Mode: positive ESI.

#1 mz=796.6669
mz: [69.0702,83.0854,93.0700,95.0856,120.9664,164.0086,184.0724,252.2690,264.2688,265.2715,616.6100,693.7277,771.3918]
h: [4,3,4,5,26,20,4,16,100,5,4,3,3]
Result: [M+H]+ of HexCer 18:1;O2/23:1, C47H89NO8 (rule-based lipid annotation). RT 9.2 min.
Annotated peaks: 264.2688 C18H34N+; 252.2690 C17H34N+; 95.0856 C7H11+; 69.0702 C5H9+

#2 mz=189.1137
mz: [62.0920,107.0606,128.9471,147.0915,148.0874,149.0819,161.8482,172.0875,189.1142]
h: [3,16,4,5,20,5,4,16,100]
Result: Ion formula C10H13N4+; adduct and structure open. RT 11.7 min.
Annotated peaks: 189.1142 C10H13N4+ precursor; 172.0875 C10H10N3+; 149.0819 C7H9N4+; 148.0874 C8H10N3+; 147.0915 C9H11N2+; 107.0606 C6H7N2+

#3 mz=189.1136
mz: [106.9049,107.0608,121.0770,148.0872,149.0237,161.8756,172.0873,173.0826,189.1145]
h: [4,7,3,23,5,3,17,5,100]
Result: Ion formula C10H13N4+; adduct and structure open. RT 9.0 min.
Annotated peaks: 189.1145 C10H13N4+ precursor; 173.0826 C9H9N4+; 172.0873 C10H10N3+; 148.0872 C8H10N3+; 121.0770 C7H9N2+; 107.0608 C6H7N2+

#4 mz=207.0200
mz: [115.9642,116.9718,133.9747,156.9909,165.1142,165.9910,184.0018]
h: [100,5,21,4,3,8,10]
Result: No annotation. RT 9.0 min.

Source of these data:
Organism: Mus musculus
Instrument: Q Exactive
Preparation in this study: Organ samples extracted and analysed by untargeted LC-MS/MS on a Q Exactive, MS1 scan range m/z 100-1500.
Run details: material: heart; sex: female
Project: ABX 3D Mouse Plates 22-28
